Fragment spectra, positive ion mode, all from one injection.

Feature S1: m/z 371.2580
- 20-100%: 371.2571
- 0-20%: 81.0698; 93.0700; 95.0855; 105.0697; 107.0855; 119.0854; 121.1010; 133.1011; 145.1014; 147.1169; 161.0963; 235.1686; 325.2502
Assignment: Composition C24H35O3+; not identified further. Likely class: Steroids and steroid derivatives. RT 422 s.
Fragment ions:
  81.0698 C6H9+
  93.0700 C7H9+
  95.0855 C7H11+
  105.0697 C8H9+
  107.0855 C8H11+
  119.0854 C9H11+
  121.1010 C9H13+
  133.1011 C10H13+
  145.1014 C11H13+
  147.1169 C11H15+
  161.0963 C11H13O+
  235.1686 C15H23O2+
  371.2571 C24H35O3+ precursor

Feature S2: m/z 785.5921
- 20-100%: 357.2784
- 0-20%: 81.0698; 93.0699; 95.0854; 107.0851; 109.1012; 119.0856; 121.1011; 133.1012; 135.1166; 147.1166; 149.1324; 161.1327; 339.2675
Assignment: Composition C48H81O8+; not identified further. RT 412 s.
Fragment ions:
  81.0698 C6H9+
  93.0699 C7H9+
  95.0854 C7H11+
  107.0851 C8H11+
  109.1012 C8H13+
  119.0856 C9H11+
  121.1011 C9H13+
  133.1012 C10H13+
  135.1166 C10H15+
  147.1166 C11H15+
  149.1324 C11H17+
  161.1327 C12H17+
  339.2675 C24H35O+
  357.2784 C24H37O2+
Structure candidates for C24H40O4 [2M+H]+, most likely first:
  Deoxycholic acid, CC(CCC(=O)O)C1CCC2C3CCC4CC(O)CCC4(C)C3CC(O)C12C, p=0.30
  ChenoDeoxyCholic acid, CC(CCC(=O)O)C1CCC2C3C(O)CC4CC(O)CCC4(C)C3CCC12C, p=0.04
  other, p=0.66

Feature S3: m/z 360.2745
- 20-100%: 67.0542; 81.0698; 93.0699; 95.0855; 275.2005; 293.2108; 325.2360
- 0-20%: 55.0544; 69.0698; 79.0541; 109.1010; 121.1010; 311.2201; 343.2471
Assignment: Composition C19H38NO5+; not identified further. RT 415 s.
Fragment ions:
  55.0544 C4H7+
  67.0542 C5H7+
  69.0698 C5H9+
  79.0541 C6H7+
  81.0698 C6H9+
  93.0699 C7H9+
  95.0855 C7H11+
  109.1010 C8H13+
  121.1010 C9H13+
  275.2005 C18H27O2+ (CH11NO3 lost)
  293.2108 C18H29O3+ (CH9NO2 lost)
  325.2360 C19H33O4+ (H2O + NH3 lost)
  343.2471 C19H35O5+ (NH3 lost)

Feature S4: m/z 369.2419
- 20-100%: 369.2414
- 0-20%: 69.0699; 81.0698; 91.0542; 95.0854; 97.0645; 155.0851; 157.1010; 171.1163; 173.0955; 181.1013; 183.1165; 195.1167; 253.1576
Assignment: Best ion formula, uncertain: C24H33O3+. RT 412 s.
Fragment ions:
  69.0699 C5H9+
  81.0698 C6H9+
  91.0542 C7H7+
  95.0854 C7H11+
  97.0645 C6H9O+
  155.0851 C12H11+
  157.1010 C12H13+
  171.1163 C13H15+
  173.0955 C12H13O+
  181.1013 C14H13+
  183.1165 C14H15+
  195.1167 C15H15+
  253.1576 C18H21O+
  369.2414 C24H33O3+ precursor

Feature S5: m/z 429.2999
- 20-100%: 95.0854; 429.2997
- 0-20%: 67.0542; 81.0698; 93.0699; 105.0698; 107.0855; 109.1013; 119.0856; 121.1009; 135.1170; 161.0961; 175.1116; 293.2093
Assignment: Composition C27H41O4+; not identified further. RT 419 s.
Fragment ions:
  67.0542 C5H7+
  81.0698 C6H9+
  93.0699 C7H9+
  95.0854 C7H11+
  105.0698 C8H9+
  107.0855 C8H11+
  109.1013 C8H13+
  119.0856 C9H11+
  121.1009 C9H13+
  135.1170 C10H15+
  161.0961 C11H13O+
  175.1116 C12H15O+
  429.2997 C27H41O4+ precursor

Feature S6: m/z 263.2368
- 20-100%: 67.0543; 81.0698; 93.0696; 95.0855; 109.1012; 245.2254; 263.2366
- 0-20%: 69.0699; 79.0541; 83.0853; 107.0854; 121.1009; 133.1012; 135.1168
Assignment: Composition C18H31O+; not identified further. Likely class: Fatty Acyls. RT 419 s.
Fragment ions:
  67.0543 C5H7+
  69.0699 C5H9+
  79.0541 C6H7+
  81.0698 C6H9+
  83.0853 C6H11+
  93.0696 C7H9+
  95.0855 C7H11+
  107.0854 C8H11+
  109.1012 C8H13+
  121.1009 C9H13+
  133.1012 C10H13+
  135.1168 C10H15+
  245.2254 C18H29+ (H2O lost)
  263.2366 C18H31O+ precursor

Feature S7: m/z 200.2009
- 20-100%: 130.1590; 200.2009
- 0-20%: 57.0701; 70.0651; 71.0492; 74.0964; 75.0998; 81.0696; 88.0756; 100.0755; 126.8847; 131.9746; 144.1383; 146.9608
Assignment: Ion C12H26NO+, likely [M+H]+ of C12H25NO; structure open. RT 416 s.
Fragment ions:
  57.0701 C4H9+
  70.0651 C4H8N+
  71.0492 C4H7O+
  74.0964 C4H12N+
  81.0696 C6H9+
  88.0756 C4H10NO+
  100.0755 C5H10NO+
  130.1590 C8H20N+ (C4H6O lost)
  144.1383 C8H18NO+ (C4H8 lost)
  200.2009 C12H26NO+ precursor
Structure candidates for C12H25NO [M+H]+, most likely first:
  N,N-dibutylbutanamide, CCCCN(CCCC)C(=O)CCC, p=0.47
  other, p=0.53

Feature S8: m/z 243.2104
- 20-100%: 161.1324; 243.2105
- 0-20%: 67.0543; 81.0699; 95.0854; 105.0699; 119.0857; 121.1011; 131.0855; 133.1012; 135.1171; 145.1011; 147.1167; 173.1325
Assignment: Composition C18H27+; not identified further. RT 428 s.
Fragment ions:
  67.0543 C5H7+
  81.0699 C6H9+
  95.0854 C7H11+
  105.0699 C8H9+
  119.0857 C9H11+
  121.1011 C9H13+
  131.0855 C10H11+
  133.1012 C10H13+
  135.1171 C10H15+
  145.1011 C11H13+ (C7H14 lost)
  147.1167 C11H15+ (C7H12 lost)
  161.1324 C12H17+ (C6H10 lost)
  173.1325 C13H17+ (C5H10 lost)
  243.2105 C18H27+ precursor

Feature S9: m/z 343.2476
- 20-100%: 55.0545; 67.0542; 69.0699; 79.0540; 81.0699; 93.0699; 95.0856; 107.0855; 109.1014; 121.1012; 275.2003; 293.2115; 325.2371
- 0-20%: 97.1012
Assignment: Composition C19H35O5+; not identified further. RT 415 s.
Fragment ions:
  55.0545 C4H7+
  67.0542 C5H7+
  69.0699 C5H9+
  79.0540 C6H7+
  81.0699 C6H9+
  93.0699 C7H9+
  95.0856 C7H11+
  97.1012 C7H13+
  107.0855 C8H11+
  109.1014 C8H13+
  121.1012 C9H13+
  275.2003 C18H27O2+ (CH8O3 lost)
  293.2115 C18H29O3+ (CH6O2 lost)
  325.2371 C19H33O4+ (H2O lost)

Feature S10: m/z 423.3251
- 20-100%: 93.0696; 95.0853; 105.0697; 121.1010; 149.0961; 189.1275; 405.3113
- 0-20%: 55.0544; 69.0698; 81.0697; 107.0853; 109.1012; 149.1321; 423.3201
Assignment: Composition C29H43O2+; not identified further. RT 412 s.
Fragment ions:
  55.0544 C4H7+
  69.0698 C5H9+
  81.0697 C6H9+
  93.0696 C7H9+
  95.0853 C7H11+
  105.0697 C8H9+
  107.0853 C8H11+
  109.1012 C8H13+
  121.1010 C9H13+
  149.0961 C10H13O+
  149.1321 C11H17+
  189.1275 C13H17O+

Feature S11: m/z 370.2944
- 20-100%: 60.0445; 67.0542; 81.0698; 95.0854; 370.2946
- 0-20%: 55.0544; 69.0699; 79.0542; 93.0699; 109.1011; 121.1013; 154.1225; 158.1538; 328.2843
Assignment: Best ion formula, uncertain: C21H40NO4+. RT 428 s.
Fragment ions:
  55.0544 C4H7+
  60.0445 C2H6NO+
  67.0542 C5H7+
  69.0699 C5H9+
  79.0542 C6H7+
  81.0698 C6H9+
  93.0699 C7H9+
  95.0854 C7H11+
  109.1011 C8H13+
  121.1013 C9H13+
  154.1225 C9H16NO+
  158.1538 C9H20NO+
  328.2843 C19H38NO3+ (C2H2O lost)
  370.2946 C21H40NO4+ precursor

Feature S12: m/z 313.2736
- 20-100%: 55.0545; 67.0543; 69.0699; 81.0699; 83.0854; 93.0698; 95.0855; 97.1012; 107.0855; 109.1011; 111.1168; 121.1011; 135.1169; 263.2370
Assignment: Composition C19H37O3+; not identified further. Likely class: Fatty Acyls. RT 420 s.
Fragment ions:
  55.0545 C4H7+
  67.0543 C5H7+
  69.0699 C5H9+
  81.0699 C6H9+
  83.0854 C6H11+
  93.0698 C7H9+
  95.0855 C7H11+
  97.1012 C7H13+
  107.0855 C8H11+
  109.1011 C8H13+
  111.1168 C8H15+
  121.1011 C9H13+
  135.1169 C10H15+
  263.2370 C18H31O+ (CH6O2 lost)

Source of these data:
Organism or sample type: Mus musculus
MS platform: Q Exactive
Genotype: heterozygous Baat knockout
Material: feces
Extract: 70% methanol
Study: BAAT knockout mouse metabolome
Keywords: Mouse, bile acid, BAAT
MassIVE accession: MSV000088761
